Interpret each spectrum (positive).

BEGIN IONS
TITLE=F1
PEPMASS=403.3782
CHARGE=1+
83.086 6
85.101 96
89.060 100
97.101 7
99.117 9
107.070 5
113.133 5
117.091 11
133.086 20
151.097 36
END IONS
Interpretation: Main product ions: 151.097 C6H15O4+, 117.091 C6H13O2+, 85.101 C6H13+. Composition C24H51O4+; not identified further. Observed at 379 s.

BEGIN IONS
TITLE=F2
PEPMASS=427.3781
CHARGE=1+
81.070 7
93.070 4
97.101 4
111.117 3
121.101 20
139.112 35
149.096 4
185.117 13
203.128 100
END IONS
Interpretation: Peaks explained: 203.128 C10H19O4+, 139.112 C9H15O+, 121.101 C9H13+. Likely formula C26H50O4 ([M+H]+, ion C26H51O4+). Class: Fatty Acyls. Observed at 390 s.
Ranked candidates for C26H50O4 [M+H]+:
bis (2ethylhexyl) sebacate, CCCCC(CC)COC(=O)CCCCCCCCC(=O)OCC(CC)CCCC (0.23)
Dioctyl sebacate, CCCCCCCCOC(=O)CCCCCCCCC(=O)OCCCCCCCC (0.09)
10-O-(2-ethylhexyl) 1-O-octyl decanedioate, CCCCCCCCOC(=O)CCCCCCCCC(=O)OCC(CC)CCCC (0.05)
bis(6-methylheptyl) decanedioate, CC(C)CCCCCOC(=O)CCCCCCCCC(=O)OCCCCCC(C)C (0.04)
other (0.59)

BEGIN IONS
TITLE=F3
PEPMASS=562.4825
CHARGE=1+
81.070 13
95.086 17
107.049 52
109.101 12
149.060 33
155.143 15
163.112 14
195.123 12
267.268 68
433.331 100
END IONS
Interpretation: Main product ions: 433.331 C27H45O4+, 267.268 C18H35O+, 149.060 C9H9O2+, 107.049 C7H7O+. Likely formula C35H60O4 ([M+NH4]+, ion C35H64NO4+). Observed at 382 s.
Ranked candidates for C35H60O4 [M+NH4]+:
3-(3,5-ditert-butyl-4-hydroxyphenyl)propanoyl octadecanoate, CCCCCCCCCCCCCCCCCC(=O)OC(=O)CCc1cc(C(C)(C)C)c(O)c(C(C)(C)C)c1 (0.10)
other (0.90)

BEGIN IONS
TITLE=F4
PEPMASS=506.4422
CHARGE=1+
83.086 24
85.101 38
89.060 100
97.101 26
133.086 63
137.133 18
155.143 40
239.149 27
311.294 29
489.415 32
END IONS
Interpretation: Peaks explained: 489.415 C28H57O6+, 155.143 C10H19O+, 85.101 C6H13+. Likely formula C28H56O6 ([M+NH4]+, ion C28H60NO6+). Observed at 360 s.
Ranked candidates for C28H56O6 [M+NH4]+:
CCCCCCCCC=CCCCCCCCCOCCOCCOCCOCCOCCO (0.49)
other (0.51)

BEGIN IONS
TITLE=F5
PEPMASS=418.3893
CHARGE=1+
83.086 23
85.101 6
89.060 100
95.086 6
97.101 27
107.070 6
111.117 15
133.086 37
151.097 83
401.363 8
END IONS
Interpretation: Assigned ions: 151.097 C6H15O4+, 97.101 C7H13+. Likely formula C24H48O4 ([M+NH4]+, ion C24H52NO4+). Observed at 361 s.
Ranked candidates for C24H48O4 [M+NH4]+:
2-[2-[2-[(Z)-octadec-9-enoxy]ethoxy]ethoxy]ethanol, CCCCCCCCC=CCCCCCCCCOCCOCCOCCO (0.44)
other (0.56)

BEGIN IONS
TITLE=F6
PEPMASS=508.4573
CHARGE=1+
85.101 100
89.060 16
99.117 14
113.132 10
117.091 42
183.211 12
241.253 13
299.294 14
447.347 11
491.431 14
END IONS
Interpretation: Assigned ions: 491.431 C28H59O6+, 241.253 C16H33O+, 183.211 C13H27+, 117.091 C6H13O2+, 99.117 C7H15+, 85.101 C6H13+. Likely formula C28H58O6 ([M+NH4]+, ion C28H62NO6+). Observed at 373 s.
Ranked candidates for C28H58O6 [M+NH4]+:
CCCCCCCCCCCCCOCC(C)OCC(C)OCC(C)OCC(C)OCC(C)O (in silico) (0.17)
other (0.83)

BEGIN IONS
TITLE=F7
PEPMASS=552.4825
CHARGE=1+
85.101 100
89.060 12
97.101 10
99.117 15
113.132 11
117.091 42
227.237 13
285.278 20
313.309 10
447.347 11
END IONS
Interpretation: Assigned ions: 117.091 C6H13O2+, 85.101 C6H13+. Likely formula C30H62O7 ([M+NH4]+, ion C30H66NO7+). Observed at 372 s.
Ranked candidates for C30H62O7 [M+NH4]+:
CCCCCCCCCCCCOCC(C)OCC(C)OCC(C)OCC(C)OCC(C)OCC(C)O (0.10)
other (0.90)

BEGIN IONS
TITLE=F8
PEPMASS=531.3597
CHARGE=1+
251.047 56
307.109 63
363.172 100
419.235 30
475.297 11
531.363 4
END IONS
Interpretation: Main product ions: 419.235 C24H36O4P+, 363.172 C20H28O4P+, 307.109 C16H20O4P+, 251.047 C12H12O4P+. Likely formula C32H51O4P ([M+H]+, ion C32H52O4P+). Observed at 384 s.
Ranked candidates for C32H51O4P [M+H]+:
CCCCOP(=O)(Oc1ccc(C(C)(C)C)cc1C(C)(C)C)Oc1ccc(C(C)(C)C)cc1C(C)(C)C (in silico) (0.16)
other (0.84)

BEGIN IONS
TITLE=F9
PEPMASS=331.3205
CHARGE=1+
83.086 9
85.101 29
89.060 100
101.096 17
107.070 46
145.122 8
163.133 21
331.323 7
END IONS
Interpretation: Main product ions: 107.070 C4H11O3+, 85.101 C6H13+. Composition C20H43O3+; not identified further. Observed at 365 s.

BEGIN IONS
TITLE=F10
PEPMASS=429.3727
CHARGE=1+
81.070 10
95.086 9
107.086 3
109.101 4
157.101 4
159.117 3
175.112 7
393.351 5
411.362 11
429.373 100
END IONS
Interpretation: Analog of 7-Oxocholesterol (CC(C)CCCC(C)C1CCC2C3C(=O)C=C4CC(O)CCC4(C)C3CCC12C); mass difference +28.0313, +C2H4. (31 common, 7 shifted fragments) Formula C29H48O2, [M+H]+. The scaffold is a hypothesis. Observed at 382 s.

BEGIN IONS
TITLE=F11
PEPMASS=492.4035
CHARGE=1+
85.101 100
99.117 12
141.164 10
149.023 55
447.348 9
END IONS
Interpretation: Fragments: 149.023 C8H5O3+, 85.101 C6H13+. Likely formula C30H50O4 ([M+NH4]+, ion C30H54NO4+). Class: Benzene and substituted derivatives. Observed at 385 s.
Ranked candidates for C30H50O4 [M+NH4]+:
Diundecyl phthalate, CCCCCCCCCCCOC(=O)c1ccccc1C(=O)OCCCCCCCCCCC (0.04)
bis(9-methyldecyl) benzene-1,4-dicarboxylate, CC(C)CCCCCCCCOC(=O)c1ccc(C(=O)OCCCCCCCCC(C)C)cc1 (0.03)
CCCCCCCCCCCCOC(=O)c1ccc(C(=O)OCCCCCCCCCC)cc1 (in silico) (0.03)
other (0.90)

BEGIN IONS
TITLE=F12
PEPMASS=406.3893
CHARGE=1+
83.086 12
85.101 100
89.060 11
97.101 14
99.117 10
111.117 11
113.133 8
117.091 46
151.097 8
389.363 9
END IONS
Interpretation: Likely formula C23H48O4 ([M+NH4]+, ion C23H52NO4+). Observed at 366 s.
Ranked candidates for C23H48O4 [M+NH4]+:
CCCCCCCCCCCCCCOCC(C)OCC(C)OCC(C)O (0.23)
2-[2-(2-tetradecoxypropoxy)propoxy]propan-1-ol, CCCCCCCCCCCCCCOC(C)COC(C)COC(C)CO (0.03)
other (0.74)

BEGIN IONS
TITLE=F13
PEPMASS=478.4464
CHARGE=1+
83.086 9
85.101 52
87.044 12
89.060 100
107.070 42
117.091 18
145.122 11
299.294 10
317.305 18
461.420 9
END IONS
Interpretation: Fragments: 317.305 C19H41O3+, 145.122 C8H17O2+, 117.091 C6H13O2+, 107.070 C4H11O3+, 87.044 C4H7O2+, 85.101 C6H13+. Likely formula C27H56O5 ([M+NH4]+, ion C27H60NO5+). Observed at 382 s.

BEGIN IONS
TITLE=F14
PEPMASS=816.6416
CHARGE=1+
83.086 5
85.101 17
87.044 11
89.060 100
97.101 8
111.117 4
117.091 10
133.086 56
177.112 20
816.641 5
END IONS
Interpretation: Assigned ions: 177.112 C8H17O4+, 133.086 C6H13O3+, 117.091 C6H13O2+, 89.060 C4H9O2+, 87.044 C4H7O2+, 85.101 C6H13+. Likely formula C42H86O13 ([M+NH4]+, ion C42H90NO13+). Class: Organooxygen compounds. Observed at 372 s.
Ranked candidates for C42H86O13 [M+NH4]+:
CCCCCCCCCCCCCCCCCCOCCOCCOCCOCCOCCOCCOCCOCCOCCOCCOCCOCCO (0.30)
other (0.70)

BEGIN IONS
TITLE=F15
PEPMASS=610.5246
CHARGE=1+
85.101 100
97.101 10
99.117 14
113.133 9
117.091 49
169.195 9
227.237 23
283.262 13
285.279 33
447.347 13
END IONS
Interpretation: Fragments: 285.279 C18H37O2+, 227.237 C15H31O+, 117.091 C6H13O2+, 99.117 C7H15+, 97.101 C7H13+, 85.101 C6H13+. Likely formula C33H68O8 ([M+NH4]+, ion C33H72NO8+). Observed at 379 s.
Ranked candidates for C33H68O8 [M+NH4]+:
CCCCCCCCCCCCOCC(C)OCC(C)OCC(C)OCC(C)OCC(C)OCC(C)OCC(C)O (in silico) (0.20)
other (0.80)

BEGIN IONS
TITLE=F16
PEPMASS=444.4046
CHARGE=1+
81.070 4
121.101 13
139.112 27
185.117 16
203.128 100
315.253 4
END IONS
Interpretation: Assigned ions: 203.128 C10H19O4+, 185.117 C10H17O3+, 139.112 C9H15O+, 121.101 C9H13+. Composition C26H54NO4+; not identified further. Observed at 390 s.

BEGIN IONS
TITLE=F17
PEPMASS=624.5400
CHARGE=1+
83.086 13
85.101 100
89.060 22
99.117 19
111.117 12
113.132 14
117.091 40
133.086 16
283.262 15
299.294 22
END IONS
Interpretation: Fragment formulas: 117.091 C6H13O2+, 85.101 C6H13+. Likely formula C34H70O8 ([M+NH4]+, ion C34H74NO8+). Observed at 384 s.
Ranked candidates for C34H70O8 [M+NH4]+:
CCCCCCCCCCCCCOCC(C)OCC(C)OCC(C)OCC(C)OCC(C)OCC(C)OCC(C)O (in silico) (0.21)
other (0.79)

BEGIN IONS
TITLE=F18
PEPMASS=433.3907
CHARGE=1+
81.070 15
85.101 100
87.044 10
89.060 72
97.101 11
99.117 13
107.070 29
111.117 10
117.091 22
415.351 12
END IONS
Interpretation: Fragments: 117.091 C6H13O2+, 107.070 C4H11O3+, 85.101 C6H13+, 81.070 C6H9+. Likely formula C25H52O5 ([M+H]+, ion C25H53O5+). Observed at 364 s.
Ranked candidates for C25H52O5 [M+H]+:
CCCCCCCCCCCCCOCC(C)OCC(C)OCC(C)OCC(C)O (in silico) (0.19)
other (0.81)

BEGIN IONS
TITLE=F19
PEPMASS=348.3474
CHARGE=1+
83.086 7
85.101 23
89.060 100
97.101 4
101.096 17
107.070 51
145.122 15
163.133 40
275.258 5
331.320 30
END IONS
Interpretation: Fragment formulas: 331.320 C20H43O3+, 163.133 C8H19O3+, 145.122 C8H17O2+, 107.070 C4H11O3+, 101.096 C6H13O+, 85.101 C6H13+. Likely formula C20H42O3 ([M+NH4]+, ion C20H46NO3+). Observed at 365 s.
Ranked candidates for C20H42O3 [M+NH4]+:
1-[2-(2-butoxyethoxy)ethoxy]dodecane, CCCCCCCCCCCCOCCOCCOCCCC (0.44)
other (0.56)

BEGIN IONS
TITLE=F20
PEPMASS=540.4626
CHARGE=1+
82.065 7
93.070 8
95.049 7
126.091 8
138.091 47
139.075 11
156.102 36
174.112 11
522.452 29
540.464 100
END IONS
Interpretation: Best ion formula, uncertain: C32H62NO5+. Observed at 382 s.

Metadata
Source: Amycolatopsis
Mass spectrometer: Q-Exactive
Preparation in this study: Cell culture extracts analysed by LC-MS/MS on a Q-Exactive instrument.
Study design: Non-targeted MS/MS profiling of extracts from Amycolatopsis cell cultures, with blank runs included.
Method: Q-Exactive LC-MS/MS
Material: cell culture extract
Study: Amycolatopsis Extracts
